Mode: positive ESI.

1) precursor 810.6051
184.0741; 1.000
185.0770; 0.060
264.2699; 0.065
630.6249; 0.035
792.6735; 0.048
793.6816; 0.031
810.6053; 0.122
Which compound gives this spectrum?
[M+H]+ of PC 38:4, C46H84NO8P (rule-based lipid annotation). Only the total of carbons and double bonds is known. Elutes at 10.9 min.
Annotated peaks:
  810.6053 C46H85NO8P+ precursor
  264.2699 C18H34N+
  184.0741 C5H15NO4P+

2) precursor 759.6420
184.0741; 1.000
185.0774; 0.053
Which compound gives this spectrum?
sphingomyelin; SM 38:1;O2; C43H87N2O6P; [M+H]+. Sum composition; the individual chains are not resolved. Elutes at 11.5 min.
Annotated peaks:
  184.0741 C5H15NO4P+

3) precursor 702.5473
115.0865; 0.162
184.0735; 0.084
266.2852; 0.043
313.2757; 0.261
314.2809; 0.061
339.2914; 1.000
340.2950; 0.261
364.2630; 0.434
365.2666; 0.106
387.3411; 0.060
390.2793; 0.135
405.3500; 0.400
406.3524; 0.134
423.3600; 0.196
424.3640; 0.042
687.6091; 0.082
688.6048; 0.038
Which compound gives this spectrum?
Likely formula C39H76NO7P ([M+H]+, ion C39H77NO7P+). Likely class: Glycerophospholipids. Elutes at 11.3 min.
Annotated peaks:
  423.3600 C23H52O4P+
  405.3500 C23H50O3P+
  390.2793 C20H41NO4P+
  339.2914 C21H39O3+
  313.2757 C19H37O3+
  266.2852 C18H36N+
  184.0735 C5H15NO4P+

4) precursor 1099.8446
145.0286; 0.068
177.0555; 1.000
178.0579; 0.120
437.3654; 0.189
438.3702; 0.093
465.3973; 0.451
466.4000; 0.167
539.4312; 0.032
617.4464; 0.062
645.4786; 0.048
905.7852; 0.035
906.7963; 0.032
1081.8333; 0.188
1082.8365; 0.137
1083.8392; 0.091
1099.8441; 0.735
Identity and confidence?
Not annotated. Elutes at 11.5 min.

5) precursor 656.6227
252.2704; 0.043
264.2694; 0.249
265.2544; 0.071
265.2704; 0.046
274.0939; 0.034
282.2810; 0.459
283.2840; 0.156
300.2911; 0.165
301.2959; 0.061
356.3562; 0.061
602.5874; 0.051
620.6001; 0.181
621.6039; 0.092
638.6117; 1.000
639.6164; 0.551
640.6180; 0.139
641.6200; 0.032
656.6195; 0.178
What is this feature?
Likely formula C40H81NO5 ([M+H]+, ion C40H82NO5+). Elutes at 11.3 min.
Annotated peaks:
  656.6195 C40H82NO5+ precursor
  638.6117 C40H80NO4+
  620.6001 C40H78NO3+
  602.5874 C40H76NO2+
  300.2911 C18H38NO2+
  282.2810 C18H36NO+
  265.2544 C18H33O+
  264.2694 C18H34N+
  252.2704 C17H34N+

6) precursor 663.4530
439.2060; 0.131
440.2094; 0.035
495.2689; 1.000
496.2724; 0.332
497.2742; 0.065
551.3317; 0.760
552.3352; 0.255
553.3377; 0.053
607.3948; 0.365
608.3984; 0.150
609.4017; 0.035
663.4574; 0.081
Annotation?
[M+H]+, C42H63O4P, CC(C)(C)c1ccc(OP(=O)(Oc2ccc(C(C)(C)C)cc2C(C)(C)C)Oc2ccc(C(C)(C)C)cc2C(C)(C)C)c(C(C)(C)C)c1, Tris(2,4-di-tert-butylphenyl)phosphate [level 2] Isomers are not excluded. Elutes at 10.8 min.
Annotated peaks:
  663.4574 C42H64O4P+ precursor
  607.3948 C38H56O4P+
  551.3317 C34H48O4P+
  495.2689 C30H40O4P+
  439.2060 C26H32O4P+

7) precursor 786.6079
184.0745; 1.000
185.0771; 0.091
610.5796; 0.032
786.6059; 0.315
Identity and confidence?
Lipid: PC 36:2 (C44H84NO8P, [M+H]+). Elutes at 10.9 min.
Annotated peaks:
  786.6059 C44H85NO8P+ precursor
  184.0745 C5H15NO4P+

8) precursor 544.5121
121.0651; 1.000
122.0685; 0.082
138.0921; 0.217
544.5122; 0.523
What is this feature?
Composition C36H66NO2+; not identified further. Elutes at 11.2 min.
Annotated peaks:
  544.5122 C36H66NO2+ precursor
  138.0921 C8H12NO+
  121.0651 C8H9O+

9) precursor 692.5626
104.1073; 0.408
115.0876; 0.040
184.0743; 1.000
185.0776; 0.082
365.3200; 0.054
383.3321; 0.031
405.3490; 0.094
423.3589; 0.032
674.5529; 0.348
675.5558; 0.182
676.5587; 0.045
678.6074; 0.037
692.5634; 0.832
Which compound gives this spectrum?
ether phosphatidylcholine; PC O-30:0; C38H78NO7P; [M+H]+. Only the total of carbons and double bonds is known. Elutes at 11.3 min.
Annotated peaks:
  692.5634 C38H79NO7P+ precursor
  674.5529 C38H77NO6P+
  405.3490 C23H50O3P+
  184.0743 C5H15NO4P+
  104.1073 C5H14NO+

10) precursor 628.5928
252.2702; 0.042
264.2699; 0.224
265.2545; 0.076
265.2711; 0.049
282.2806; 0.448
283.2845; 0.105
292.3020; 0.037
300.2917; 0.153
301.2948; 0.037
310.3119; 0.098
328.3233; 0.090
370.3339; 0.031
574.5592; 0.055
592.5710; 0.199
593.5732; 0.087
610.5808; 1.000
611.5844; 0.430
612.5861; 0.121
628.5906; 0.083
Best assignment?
Composition C38H78NO5+; not identified further. Elutes at 11.0 min.
Annotated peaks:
  628.5906 C38H78NO5+ precursor
  610.5808 C38H76NO4+
  592.5710 C38H74NO3+
  574.5592 C38H72NO2+
  328.3233 C20H42NO2+
  310.3119 C20H40NO+
  300.2917 C18H38NO2+
  282.2806 C18H36NO+
  265.2545 C18H33O+
  264.2699 C18H34N+
  252.2702 C17H34N+

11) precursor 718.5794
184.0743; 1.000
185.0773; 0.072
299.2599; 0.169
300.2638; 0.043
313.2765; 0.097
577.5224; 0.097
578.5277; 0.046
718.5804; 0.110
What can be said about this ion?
Level 3: PC O-32:1 | C40H80NO7P | [M+H]+. Only the total of carbons and double bonds is known. Elutes at 10.9 min.
Annotated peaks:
  718.5804 C40H81NO7P+ precursor
  577.5224 C37H69O4+
  313.2765 C19H37O3+
  299.2599 C18H35O3+
  184.0743 C5H15NO4P+

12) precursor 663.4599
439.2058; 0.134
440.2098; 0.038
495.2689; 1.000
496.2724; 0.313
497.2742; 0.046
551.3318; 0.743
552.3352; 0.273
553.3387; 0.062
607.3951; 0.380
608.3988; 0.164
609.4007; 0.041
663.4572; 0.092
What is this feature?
C42H63O4P, seen as [M+H]+. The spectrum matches Tris(2,4-di-tert-butylphenyl)phosphate, CC(C)(C)c1ccc(OP(=O)(Oc2ccc(C(C)(C)C)cc2C(C)(C)C)Oc2ccc(C(C)(C)C)cc2C(C)(C)C)c(C(C)(C)C)c1 (MSI level 2). Elutes at 10.7 min.
Annotated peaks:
  663.4572 C42H64O4P+ precursor
  607.3951 C38H56O4P+
  551.3318 C34H48O4P+
  495.2689 C30H40O4P+
  439.2058 C26H32O4P+

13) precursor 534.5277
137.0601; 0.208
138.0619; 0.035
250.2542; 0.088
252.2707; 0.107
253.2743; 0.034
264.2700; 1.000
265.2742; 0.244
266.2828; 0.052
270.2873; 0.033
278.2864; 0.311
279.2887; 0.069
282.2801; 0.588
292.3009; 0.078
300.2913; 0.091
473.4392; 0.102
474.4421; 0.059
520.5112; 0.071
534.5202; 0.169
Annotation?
Cer 35:1;O2, C35H69NO3, [M+H-H2O]+; ceramide by its class-specific fragments. Elutes at 10.9 min.
Annotated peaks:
  534.5202 C35H68NO2+ precursor
  520.5112 C34H66NO2+
  300.2913 C18H38NO2+
  292.3009 C20H38N+
  282.2801 C18H36NO+
  278.2864 C19H36N+
  264.2700 C18H34N+
  252.2707 C17H34N+
  250.2542 C17H32N+
  137.0601 C8H9O2+

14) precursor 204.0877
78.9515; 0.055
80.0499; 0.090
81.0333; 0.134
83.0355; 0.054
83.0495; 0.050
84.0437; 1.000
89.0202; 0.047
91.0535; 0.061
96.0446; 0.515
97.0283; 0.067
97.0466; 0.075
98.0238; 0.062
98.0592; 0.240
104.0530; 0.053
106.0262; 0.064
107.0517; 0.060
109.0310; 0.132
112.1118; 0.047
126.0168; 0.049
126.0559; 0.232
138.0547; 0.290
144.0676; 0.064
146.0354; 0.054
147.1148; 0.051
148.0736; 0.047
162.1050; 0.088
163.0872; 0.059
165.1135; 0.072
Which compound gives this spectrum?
Composition C8H14NO5+; not identified further. May be an in-source fragment. Elutes at 11.3 min.
Annotated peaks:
  138.0547 C7H8NO2+
  126.0559 C6H8NO2+
  98.0238 C4H4NO2+
  97.0283 C5H5O2+
  96.0446 C5H6NO+
  91.0535 C7H7+
  84.0437 C4H6NO+
  83.0495 C5H7O+
  81.0333 C5H5O+
  80.0499 C5H6N+

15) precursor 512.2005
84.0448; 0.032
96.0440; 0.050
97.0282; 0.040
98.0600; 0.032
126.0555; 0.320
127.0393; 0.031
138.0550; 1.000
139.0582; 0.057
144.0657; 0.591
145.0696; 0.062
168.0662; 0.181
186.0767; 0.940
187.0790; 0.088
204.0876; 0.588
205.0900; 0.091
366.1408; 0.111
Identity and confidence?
C20H35NO15, seen as [M+H-H2O]+. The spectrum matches Glycan Le-A Trisaccharide, CC(=O)NC1C(O)OC(CO)C(OC2OC(C)C(O)C(O)C2O)C1OC1OC(CO)C(O)C(O)C1O (MSI level 2). Ambiguous: Glycan Le-X Trisaccharide (CC(=O)NC1C(O)OC(CO)C(OC2OC(CO)C(O)C(O)C2O)C1OC1OC(C)C(O)C(O)C1O) fits too. Elutes at 11.1 min.
Annotated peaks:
  366.1408 C14H24NO10+
  204.0876 C8H14NO5+
  186.0767 C8H12NO4+
  168.0662 C8H10NO3+
  144.0657 C6H10NO3+
  138.0550 C7H8NO2+
  127.0393 C6H7O3+
  126.0555 C6H8NO2+

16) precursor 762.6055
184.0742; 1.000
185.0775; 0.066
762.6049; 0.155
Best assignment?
Lipid: PC 34:0 (C42H84NO8P, [M+H]+). Sum composition; the individual chains are not resolved. Elutes at 11.5 min.
Annotated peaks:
  762.6049 C42H85NO8P+ precursor
  184.0742 C5H15NO4P+

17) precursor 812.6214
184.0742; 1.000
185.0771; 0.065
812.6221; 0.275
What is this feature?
PC 38:3, C46H86NO8P, [M+H]+; phosphatidylcholine by its class-specific fragments. Elutes at 11.3 min.
Annotated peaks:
  812.6221 C46H87NO8P+ precursor
  184.0742 C5H15NO4P+

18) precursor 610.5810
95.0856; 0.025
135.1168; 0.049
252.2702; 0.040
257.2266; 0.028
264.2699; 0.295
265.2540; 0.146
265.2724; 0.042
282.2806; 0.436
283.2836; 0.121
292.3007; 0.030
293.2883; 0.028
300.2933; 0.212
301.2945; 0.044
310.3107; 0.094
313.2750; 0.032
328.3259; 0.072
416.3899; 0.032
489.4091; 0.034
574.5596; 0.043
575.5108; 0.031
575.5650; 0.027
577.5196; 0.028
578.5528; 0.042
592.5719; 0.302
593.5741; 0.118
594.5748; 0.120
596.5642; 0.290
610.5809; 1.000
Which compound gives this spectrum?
Composition C38H76NO4+; not identified further. Elutes at 11.0 min.
Annotated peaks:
  610.5809 C38H76NO4+ precursor
  596.5642 C37H74NO4+
  592.5719 C38H74NO3+
  578.5528 C37H72NO3+
  574.5596 C38H72NO2+
  313.2750 C19H37O3+
  310.3107 C20H40NO+
  292.3007 C20H38N+
  282.2806 C18H36NO+
  265.2540 C18H33O+
  264.2699 C18H34N+
  257.2266 C19H29+
  252.2702 C17H34N+
  135.1168 C10H15+
  95.0856 C7H11+

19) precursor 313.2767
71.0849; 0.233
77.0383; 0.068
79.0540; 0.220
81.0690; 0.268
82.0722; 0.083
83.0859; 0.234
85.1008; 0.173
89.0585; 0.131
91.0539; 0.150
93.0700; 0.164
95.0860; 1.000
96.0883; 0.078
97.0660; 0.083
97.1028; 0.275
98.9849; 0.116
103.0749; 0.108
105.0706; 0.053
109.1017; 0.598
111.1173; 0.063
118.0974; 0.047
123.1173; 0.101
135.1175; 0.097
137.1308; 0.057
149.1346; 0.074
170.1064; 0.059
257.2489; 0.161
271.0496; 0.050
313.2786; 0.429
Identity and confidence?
Composition C19H37O3+; not identified further. Elutes at 11.1 min.
Annotated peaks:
  257.2489 C16H33O2+
  135.1175 C10H15+
  123.1173 C9H15+
  111.1173 C8H15+
  109.1017 C8H13+
  105.0706 C8H9+
  103.0749 C5H11O2+
  97.0660 C6H9O+
  95.0860 C7H11+
  93.0700 C7H9+
  91.0539 C7H7+
  85.1008 C6H13+
  83.0859 C6H11+
  79.0540 C6H7+
  77.0383 C6H5+
  71.0849 C5H11+

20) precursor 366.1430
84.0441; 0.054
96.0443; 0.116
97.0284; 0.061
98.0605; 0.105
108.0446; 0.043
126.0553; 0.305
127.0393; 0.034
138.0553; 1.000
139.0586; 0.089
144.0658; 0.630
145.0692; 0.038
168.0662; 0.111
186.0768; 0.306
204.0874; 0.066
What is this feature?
Composition C14H24NO10+; not identified further. Elutes at 11.2 min.
Annotated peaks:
  204.0874 C8H14NO5+
  186.0768 C8H12NO4+
  168.0662 C8H10NO3+
  144.0658 C6H10NO3+
  138.0553 C7H8NO2+
  126.0553 C6H8NO2+
  108.0446 C6H6NO+
  98.0605 C5H8NO+
  97.0284 C5H5O2+
  96.0443 C5H6NO+
  84.0441 C4H6NO+

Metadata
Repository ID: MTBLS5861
